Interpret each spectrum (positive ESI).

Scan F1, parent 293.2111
67.055	21	C5H7+
81.070	28	C6H9+
93.070	20	C7H9+
95.086	21	C7H11+
105.070	18	C8H9+
107.086	42	C8H11+
119.086	21	C9H11+
123.081	19	C8H11O+
133.102	20	C10H13+
157.050	95
168.102	34
171.138	100	C10H19O2+
203.092	19
275.201	61	C18H27O2+ (H2O lost)
-> Composition C18H29O3+; not identified further. tR 222 s.

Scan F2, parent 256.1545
59.050	4
91.054	1
105.034	46	C7H5O+
106.037	3
163.075	100	C10H11O2+ (C3H11NO2 lost)
164.079	11
239.128	2
-> Likely formula C13H18O4 ([M+NH4]+, ion C13H22NO4+). Likely class: Benzene and substituted derivatives. tR 230 s.
Candidates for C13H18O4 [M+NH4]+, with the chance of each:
1-(1-hydroxypropan-2-yloxy)propan-2-yl benzoate, CC(CO)OCC(C)OC(=O)c1ccccc1: 0.13
1-(2-hydroxypropoxy)propan-2-yl benzoate, CC(O)COCC(C)OC(=O)c1ccccc1: 0.10
2-(2-hydroxypropoxy)propyl benzoate, CC(O)COC(C)COC(=O)c1ccccc1: 0.08
2-(1-hydroxypropan-2-yloxy)propyl benzoate, CC(CO)OC(C)COC(=O)c1ccccc1: 0.05
none of these: 0.64

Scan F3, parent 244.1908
81.070	10	C6H9+
83.086	8	C6H11+
95.086	8	C7H11+
97.101	5	C7H13+
107.086	7	C8H11+
121.101	6	C9H13+
163.148	14	C12H19+ (CH7NO3 lost)
173.133	4	C13H17+ (H9NO3 lost)
180.175	30	C12H22N+ (CH2O2 + H2O lost)
181.159	5	C12H21O+ (CH5NO2 lost)
198.186	5	C12H24NO+ (CH2O2 lost)
208.170	14	C13H22NO+ (2 H2O lost)
226.180	100	C13H24NO2+ (H2O lost)
227.184	15
-> Likely formula C13H25NO3 ([M+H]+, ion C13H26NO3+). Likely class: Fatty Acyls. tR 229 s.
Candidates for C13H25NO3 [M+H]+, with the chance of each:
13-amino-13-oxotridecanoic acid, NC(=O)CCCCCCCCCCCC(=O)O (in silico): 0.21
none of these: 0.79

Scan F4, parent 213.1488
67.055	56	C5H7+
69.070	38	C5H9+
73.040	49
81.070	100	C6H9+
83.086	41	C6H11+
93.070	48	C7H9+
95.086	60	C7H11+
107.086	35	C8H11+
133.101	33	C10H13+ (C2H8O3 lost)
135.117	23	C10H15+ (C2H6O3 lost)
149.133	47	C11H17+ (CH2O2 + H2O lost)
159.117	20	C12H15+ (3 H2O lost)
161.133	29
170.191	23
-> Composition C12H21O3+; not identified further. tR 233 s.

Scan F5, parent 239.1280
59.050	3
91.054	1
95.049	1
105.034	100	C7H5O+
106.037	8
123.081	2
163.075	93	C10H11O2+ (C3H8O2 lost)
164.079	12
-> Likely formula C13H18O4 ([M+H]+, ion C13H19O4+). Likely class: Benzene and substituted derivatives. tR 225 s.
Candidates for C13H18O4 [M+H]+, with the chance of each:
1-(2-hydroxypropoxy)propan-2-yl benzoate, CC(O)COCC(C)OC(=O)c1ccccc1: 0.30
3-(3-hydroxypropoxy)propyl benzoate, O=C(OCCCOCCCO)c1ccccc1: 0.12
2-(2-hydroxypropoxy)propyl benzoate, CC(O)COC(C)COC(=O)c1ccccc1: 0.06
1-(1-hydroxypropan-2-yloxy)propan-2-yl benzoate, CC(CO)OCC(C)OC(=O)c1ccccc1: 0.06
2-(1-hydroxypropan-2-yloxy)propyl benzoate, CC(CO)OC(C)COC(=O)c1ccccc1: 0.03
none of these: 0.43

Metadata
Species: Homo sapiens
Instrument: Q Exactive
Study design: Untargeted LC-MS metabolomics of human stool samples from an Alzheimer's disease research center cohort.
Material: stool
Data set: U19 Stanford ADRC Samples
